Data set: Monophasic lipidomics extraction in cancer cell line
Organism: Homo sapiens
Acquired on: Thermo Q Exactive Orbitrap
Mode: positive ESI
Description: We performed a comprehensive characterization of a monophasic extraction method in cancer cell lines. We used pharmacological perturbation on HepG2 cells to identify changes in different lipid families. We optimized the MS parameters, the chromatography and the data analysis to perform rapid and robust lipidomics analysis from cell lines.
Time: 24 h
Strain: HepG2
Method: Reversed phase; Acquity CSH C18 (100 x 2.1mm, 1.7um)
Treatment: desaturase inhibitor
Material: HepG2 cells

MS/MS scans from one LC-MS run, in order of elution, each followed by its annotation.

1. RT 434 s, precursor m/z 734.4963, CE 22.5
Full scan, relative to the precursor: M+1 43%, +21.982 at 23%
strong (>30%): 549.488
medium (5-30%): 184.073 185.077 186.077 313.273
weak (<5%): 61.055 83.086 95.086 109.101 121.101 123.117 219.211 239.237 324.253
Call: Level 3: PS 32:1 | C38H72NO10P | [M+H]+.
Annotated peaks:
- 239.237 C16H31O+
- 313.273 C19H37O3+
- 549.488 C35H65O4+

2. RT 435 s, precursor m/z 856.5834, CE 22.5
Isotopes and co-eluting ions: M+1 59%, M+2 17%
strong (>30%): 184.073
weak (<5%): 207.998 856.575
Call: Level 3: PC 42:9 | C50H82NO8P | [M+H]+.
Annotated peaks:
- 184.073 C5H15NO4P+
- 856.575 C50H83NO8P+ (precursor)

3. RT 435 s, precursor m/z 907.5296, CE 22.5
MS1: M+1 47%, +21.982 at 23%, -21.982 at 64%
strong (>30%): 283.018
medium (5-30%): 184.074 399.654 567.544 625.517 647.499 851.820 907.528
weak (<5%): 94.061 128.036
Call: Ion C47H81NaO13P+, likely [M+Na]+ of C47H81O13P; structure open. Class: Glycerophospholipids. Confidence 0.95.
Annotated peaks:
- 283.018 C6H13NaO9P+
- 907.528 C47H81NaO13P+ (precursor)

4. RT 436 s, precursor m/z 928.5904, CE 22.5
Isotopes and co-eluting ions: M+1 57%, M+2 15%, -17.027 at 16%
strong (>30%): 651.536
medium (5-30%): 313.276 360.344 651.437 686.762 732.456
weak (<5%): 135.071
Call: Fragments are those of a phosphatidylinositol. Mass fits PI 40:6, C49H83O13P, as [M+NH4]+.
Annotated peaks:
- 313.276 C22H35N+•
- 651.437 C37H64O7P+
- 651.536 C43H71O4+

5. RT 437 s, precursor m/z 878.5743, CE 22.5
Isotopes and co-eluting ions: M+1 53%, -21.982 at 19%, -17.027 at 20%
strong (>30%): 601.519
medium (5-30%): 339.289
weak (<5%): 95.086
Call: Ion C45H85NO13P+, likely [M+NH4]+ of C45H81O13P; structure open. Class: Glycerophospholipids. Confidence 0.92.
Annotated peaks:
- 339.289 C21H39O3+
- 601.519 C39H69O4+

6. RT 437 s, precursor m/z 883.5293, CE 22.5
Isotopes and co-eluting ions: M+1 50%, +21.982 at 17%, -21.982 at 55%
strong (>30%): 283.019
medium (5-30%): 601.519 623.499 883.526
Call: Ion C45H81NaO13P+, likely [M+Na]+ of C45H81O13P; structure open. Class: Glycerophospholipids. Confidence 0.97.
Annotated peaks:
- 283.019 C6H13NaO9P+
- 883.526 C45H81NaO13P+ (precursor)

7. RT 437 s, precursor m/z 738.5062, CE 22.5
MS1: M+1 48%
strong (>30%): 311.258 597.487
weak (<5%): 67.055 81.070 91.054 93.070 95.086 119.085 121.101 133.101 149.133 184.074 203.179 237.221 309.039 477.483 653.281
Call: [M+H]+ of PE 36:5, C41H72NO8P (rule-based lipid annotation).
Annotated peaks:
- 311.258 C19H35O3+
- 597.487 C39H65O4+

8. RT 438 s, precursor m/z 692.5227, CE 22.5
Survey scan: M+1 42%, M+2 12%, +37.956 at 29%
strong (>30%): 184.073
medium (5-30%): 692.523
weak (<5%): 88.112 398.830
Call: PC 29:0, C37H74NO8P, [M+H]+; phosphatidylcholine by its class-specific fragments.
Annotated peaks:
- 184.073 C5H15NO4P+
- 692.523 C37H75NO8P+ (precursor)

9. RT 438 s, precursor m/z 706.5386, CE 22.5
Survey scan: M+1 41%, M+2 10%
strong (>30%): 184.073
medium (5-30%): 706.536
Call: Ion C38H77NO8P+, likely [M+H]+ of C38H76NO8P; structure open. Class: Glycerophospholipids. Confidence 0.97.
Annotated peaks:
- 184.073 C5H15NO4P+
- 706.536 C38H77NO8P+ (precursor)

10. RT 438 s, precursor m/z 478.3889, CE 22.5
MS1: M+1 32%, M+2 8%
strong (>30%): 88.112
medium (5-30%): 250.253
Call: Ion formula C29H52NO4+; adduct and structure open. Class: Steroids and steroid derivatives. Confidence 0.91.
Annotated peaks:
- 88.112 C5H14N+
- 250.253 C17H32N+

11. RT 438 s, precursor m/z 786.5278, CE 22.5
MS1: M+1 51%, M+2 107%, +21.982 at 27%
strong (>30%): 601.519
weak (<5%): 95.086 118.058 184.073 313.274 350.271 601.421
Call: [M+H]+ of PS 36:3, C42H76NO10P (rule-based lipid annotation).
Annotated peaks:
- 601.519 C39H69O4+

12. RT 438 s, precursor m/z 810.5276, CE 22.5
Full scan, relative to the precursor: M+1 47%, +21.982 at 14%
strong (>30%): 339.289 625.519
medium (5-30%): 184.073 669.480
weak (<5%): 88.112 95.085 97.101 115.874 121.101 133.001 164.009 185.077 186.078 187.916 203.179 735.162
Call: Level 3: PS 38:5 | C44H76NO10P | [M+H]+.
Annotated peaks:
- 203.179 C15H23+
- 339.289 C21H39O3+

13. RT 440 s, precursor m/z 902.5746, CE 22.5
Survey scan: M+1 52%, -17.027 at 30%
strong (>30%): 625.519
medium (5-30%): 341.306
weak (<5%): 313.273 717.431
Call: Fragments are those of a phosphatidylinositol. Mass fits PI 38:5, C47H81O13P, as [M+NH4]+.
Annotated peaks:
- 341.306 C21H41O3+

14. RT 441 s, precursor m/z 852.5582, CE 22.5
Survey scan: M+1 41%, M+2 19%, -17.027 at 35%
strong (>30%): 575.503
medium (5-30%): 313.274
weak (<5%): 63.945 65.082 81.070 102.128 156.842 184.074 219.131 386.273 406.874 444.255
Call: Lipid: PI 34:2 (C43H79O13P, [M+NH4]+).
Annotated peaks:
- 313.274 C19H37O3+
- 575.503 C37H67O4+

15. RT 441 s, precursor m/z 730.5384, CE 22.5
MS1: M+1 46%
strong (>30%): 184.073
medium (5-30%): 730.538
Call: Ion formula C40H77NO8P+; adduct and structure open. Class: Glycerophospholipids. Confidence 0.91.
Annotated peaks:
- 184.073 C5H15NO4P+
- 730.538 C40H77NO8P+ (precursor)

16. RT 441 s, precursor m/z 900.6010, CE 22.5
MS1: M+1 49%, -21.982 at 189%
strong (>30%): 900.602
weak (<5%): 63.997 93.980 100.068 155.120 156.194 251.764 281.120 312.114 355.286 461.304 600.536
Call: Not annotated.

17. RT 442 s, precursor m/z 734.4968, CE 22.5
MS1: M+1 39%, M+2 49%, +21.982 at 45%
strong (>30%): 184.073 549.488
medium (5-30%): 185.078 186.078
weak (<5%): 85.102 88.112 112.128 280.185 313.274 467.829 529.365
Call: PS 32:1, C38H72NO10P, [M+H]+; phosphatidylserine by its class-specific fragments.
Annotated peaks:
- 88.112 C5H14N+
- 313.274 C19H37O3+
- 549.488 C35H65O4+

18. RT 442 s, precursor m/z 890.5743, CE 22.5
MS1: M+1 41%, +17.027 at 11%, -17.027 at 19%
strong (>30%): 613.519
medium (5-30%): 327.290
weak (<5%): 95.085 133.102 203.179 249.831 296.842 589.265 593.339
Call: Lipid: PI 37:4 (C46H81O13P, [M+NH4]+). Only the total of carbons and double bonds is known.
Annotated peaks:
- 327.290 C20H39O3+
- 613.519 C40H69O4+

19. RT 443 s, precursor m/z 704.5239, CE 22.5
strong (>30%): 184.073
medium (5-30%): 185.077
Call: Ion C38H75NO8P+, likely [M+H]+ of C38H74NO8P; structure open. Class: Glycerophospholipids. Confidence 1.00.
Annotated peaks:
- 184.073 C5H15NO4P+

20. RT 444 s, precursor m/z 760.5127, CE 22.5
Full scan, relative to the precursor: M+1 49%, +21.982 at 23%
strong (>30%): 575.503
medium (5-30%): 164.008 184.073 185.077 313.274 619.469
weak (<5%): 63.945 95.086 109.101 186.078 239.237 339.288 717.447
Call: Lipid: PS 34:2 (C40H74NO10P, [M+H]+).
Annotated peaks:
- 313.274 C19H37O3+
- 575.503 C37H67O4+
- 619.469 C34H68O7P+
